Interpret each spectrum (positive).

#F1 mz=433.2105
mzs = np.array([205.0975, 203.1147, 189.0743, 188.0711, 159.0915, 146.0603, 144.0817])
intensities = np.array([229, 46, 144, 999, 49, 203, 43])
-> Likely formula C21H28N4O6 ([M+H]+, ion C21H29N4O6+). Elutes at 1.0 min.
Peaks: 205.0975 = C11H13N2O2+; 203.1147 = C7H15N4O3+; 188.0711 = C11H10NO2+; 159.0915 = C10H11N2+; 146.0603 = C9H8NO+; 144.0817 = C10H10N+

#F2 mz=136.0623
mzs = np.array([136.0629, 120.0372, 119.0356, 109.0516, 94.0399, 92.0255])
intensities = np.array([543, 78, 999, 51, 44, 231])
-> Composition C5H6N5+; not identified further. Class: Imidazopyrimidines. Elutes at 1.1 min.
Peaks: 136.0629 = precursor; 119.0356 = C5H3N4+; 109.0516 = C4H5N4+; 94.0399 = C4H4N3+; 92.0255 = C4H2N3+

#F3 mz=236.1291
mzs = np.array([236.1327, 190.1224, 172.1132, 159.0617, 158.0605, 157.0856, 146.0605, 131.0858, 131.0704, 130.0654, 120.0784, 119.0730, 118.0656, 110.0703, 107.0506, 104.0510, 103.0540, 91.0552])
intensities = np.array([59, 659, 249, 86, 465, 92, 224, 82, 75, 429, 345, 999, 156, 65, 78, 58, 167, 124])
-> Likely formula C13H17NO3 ([M+H]+, ion C13H18NO3+). Class: Carboxylic acids and derivatives. Elutes at 1.1 min.
Peaks: 190.1224 = C12H16NO+; 172.1132 = C12H14N+; 158.0605 = C10H8NO+; 157.0856 = C8H13O3+; 146.0605 = C9H8NO+; 131.0858 = C10H11+; 130.0654 = C9H8N+; 118.0656 = C8H8N+; 107.0506 = C7H7O+; 104.0510 = C7H6N+; 103.0540 = C8H7+; 91.0552 = C7H7+

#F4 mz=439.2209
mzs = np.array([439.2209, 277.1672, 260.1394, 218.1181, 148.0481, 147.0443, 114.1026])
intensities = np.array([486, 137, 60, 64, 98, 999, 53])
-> Likely formula C20H30N4O7 ([M+H]+, ion C20H31N4O7+). Elutes at 1.1 min.
Peaks: 439.2209 = precursor; 277.1672 = C14H21N4O2+; 260.1394 = C14H18N3O2+; 218.1181 = C13H16NO2+; 147.0443 = C9H7O2+; 114.1026 = C5H12N3+
Candidates for C20H30N4O7 [M+H]+, with the chance of each: N=C(N)NCCCCNC(=O)C=Cc1ccc(OC2OC(CO)C(O)C(O)C2O)cc1 (in silico) (0.20); other (0.80)

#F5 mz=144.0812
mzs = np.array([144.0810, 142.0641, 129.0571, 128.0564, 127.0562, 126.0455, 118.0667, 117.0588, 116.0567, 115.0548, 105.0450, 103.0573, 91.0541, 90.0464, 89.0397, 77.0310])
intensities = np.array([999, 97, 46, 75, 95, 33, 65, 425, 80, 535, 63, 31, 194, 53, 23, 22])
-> Composition C10H10N+; not identified further. Class: Indoles and derivatives. Elutes at 1.2 min.
Peaks: 144.0810 = precursor; 118.0667 = C8H8N+; 115.0548 = C9H7+; 91.0541 = C7H7+; 89.0397 = C7H5+

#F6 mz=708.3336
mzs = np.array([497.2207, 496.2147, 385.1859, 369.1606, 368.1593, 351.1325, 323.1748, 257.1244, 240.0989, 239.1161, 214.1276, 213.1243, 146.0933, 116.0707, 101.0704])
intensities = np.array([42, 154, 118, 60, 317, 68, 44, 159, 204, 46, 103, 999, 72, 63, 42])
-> Not annotated. Elutes at 1.2 min.

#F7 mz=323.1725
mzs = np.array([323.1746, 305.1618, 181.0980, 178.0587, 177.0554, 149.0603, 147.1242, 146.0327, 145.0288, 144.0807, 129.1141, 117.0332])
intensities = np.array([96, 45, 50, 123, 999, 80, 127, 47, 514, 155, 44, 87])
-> Likely formula C15H22N4O4 ([M+H]+, ion C15H23N4O4+). Class: Cinnamic acids and derivatives. Elutes at 1.3 min.
Peaks: 323.1746 = precursor; 305.1618 = C15H21N4O3+; 181.0980 = C9H13N2O2+; 177.0554 = C10H9O3+; 149.0603 = C9H9O2+; 147.1242 = C5H15N4O+; 145.0288 = C9H5O2+; 144.0807 = C10H10N+; 129.1141 = C5H13N4+; 117.0332 = C8H5O+
Candidates for C15H22N4O4 [M+H]+, with the chance of each: COc1cc(C=CC(=O)NCCC(O)CNC(=N)N)ccc1O (in silico) (0.11); COc1cc(C=CC(=O)NCC(O)CCNC(=N)N)ccc1O (in silico) (0.03); other (0.86)

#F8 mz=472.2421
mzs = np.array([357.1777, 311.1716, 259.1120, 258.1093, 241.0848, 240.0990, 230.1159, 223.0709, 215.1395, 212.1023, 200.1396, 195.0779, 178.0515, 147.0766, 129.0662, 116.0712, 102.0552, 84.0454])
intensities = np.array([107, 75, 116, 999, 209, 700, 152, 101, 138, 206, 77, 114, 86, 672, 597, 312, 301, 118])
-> Likely formula C20H33N5O8 ([M+H]+, ion C20H34N5O8+). Class: Carboxylic acids and derivatives. Elutes at 1.3 min.
Peaks: 357.1777 = C15H25N4O6+; 258.1093 = C10H16N3O5+; 241.0848 = C15H13O3+; 240.0990 = C10H14N3O4+; 223.0709 = C10H11N2O4+; 215.1395 = C10H19N2O3+; 212.1023 = C9H14N3O3+; 200.1396 = C9H18N3O2+; 195.0779 = C9H11N2O3+; 178.0515 = C9H8NO3+; 147.0766 = C5H11N2O3+; 129.0662 = C5H9N2O2+; 116.0712 = C5H10NO2+; 102.0552 = C4H8NO2+; 84.0454 = C4H6NO+
Candidates for C20H33N5O8 [M+H]+, with the chance of each: CC(C)C(NC(=O)C(CCC(N)=O)NC(=O)C(N)CCC(=O)O)C(=O)N1CCCC1C(=O)O (in silico) (0.15); other (0.85)

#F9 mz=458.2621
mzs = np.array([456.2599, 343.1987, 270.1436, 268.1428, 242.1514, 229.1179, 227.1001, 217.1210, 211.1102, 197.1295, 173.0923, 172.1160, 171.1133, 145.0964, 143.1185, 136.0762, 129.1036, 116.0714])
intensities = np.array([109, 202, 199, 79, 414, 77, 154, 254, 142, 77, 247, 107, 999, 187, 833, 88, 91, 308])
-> Likely formula C20H35N5O7 ([M+H]+, ion C20H36N5O7+). Elutes at 1.3 min.
Peaks: 343.1987 = C15H27N4O5+; 270.1436 = C12H20N3O4+; 268.1428 = C11H18N5O3+; 229.1179 = C10H17N2O4+; 197.1295 = C10H17N2O2+; 173.0923 = C7H13N2O3+; 171.1133 = C8H15N2O2+; 145.0964 = C6H13N2O2+; 143.1185 = C7H15N2O+; 136.0762 = C8H10NO+; 129.1036 = C6H13N2O+; 116.0714 = C5H10NO2+

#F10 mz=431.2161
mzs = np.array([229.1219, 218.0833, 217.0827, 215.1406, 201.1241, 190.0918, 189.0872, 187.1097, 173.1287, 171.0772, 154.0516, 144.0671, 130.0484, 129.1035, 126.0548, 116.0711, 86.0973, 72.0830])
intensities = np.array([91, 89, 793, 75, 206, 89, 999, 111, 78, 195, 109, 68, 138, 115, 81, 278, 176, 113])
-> Likely formula C18H30N4O8 ([M+H]+, ion C18H31N4O8+). Elutes at 1.3 min.
Peaks: 229.1219 = C15H17O2+; 217.0827 = C8H13N2O5+; 215.1406 = C10H19N2O3+; 201.1241 = C9H17N2O3+; 189.0872 = C7H13N2O4+; 173.1287 = C8H17N2O2+; 171.0772 = C7H11N2O3+; 144.0671 = C6H10NO3+; 129.1035 = C6H13N2O+; 126.0548 = C6H8NO2+; 116.0711 = C5H10NO2+; 86.0973 = C5H12N+

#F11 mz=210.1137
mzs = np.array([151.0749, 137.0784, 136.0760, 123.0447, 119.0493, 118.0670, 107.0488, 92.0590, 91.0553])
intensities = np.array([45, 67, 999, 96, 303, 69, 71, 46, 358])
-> [M+H]+ of C11H15NO3: Tyrosine ethyl ester, CCOC(=O)C(N)Cc1ccc(O)cc1. Class: Carboxylic acids and derivatives. Elutes at 1.4 min.
Peaks: 151.0749 = C9H11O2+; 136.0760 = C8H10NO+ tyrosine immonium; 123.0447 = C7H7O2+; 119.0493 = C8H7O+; 107.0488 = C7H7O+ hydroxybenzyl; 91.0553 = C7H7+ benzyl/tropylium
Candidates for C11H15NO3 [M+H]+, with the chance of each: Tyrosine ethyl ester, CCOC(=O)C(N)Cc1ccc(O)cc1 (0.93); other (0.07)

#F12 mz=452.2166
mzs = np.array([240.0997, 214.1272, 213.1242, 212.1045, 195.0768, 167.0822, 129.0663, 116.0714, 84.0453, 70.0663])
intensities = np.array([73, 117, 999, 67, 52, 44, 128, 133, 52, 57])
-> Likely formula C20H29N5O7 ([M+H]+, ion C20H30N5O7+). Class: Polypeptides. Elutes at 1.5 min.
Peaks: 213.1242 = C10H17N2O3+; 195.0768 = C9H11N2O3+; 167.0822 = C8H11N2O2+; 129.0663 = C5H9N2O2+; 116.0714 = C5H10NO2+; 84.0453 = C4H6NO+; 70.0663 = C4H8N+
Candidates for C20H29N5O7 [M+H]+, with the chance of each: NC(=O)CCC(NC(=O)C1CCC(=O)N1)C(=O)N1CCCC1C(=O)N1CCCC1C(=O)O (in silico) (0.21); other (0.79)

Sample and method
Source given for the study: food metagenome
MS platform: maXis
Beverage category: wheat beer
Method: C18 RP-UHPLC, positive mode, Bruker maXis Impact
Extract: ethanol extraction
Material: berliner weisse beer
Dataset: GFOP beverage
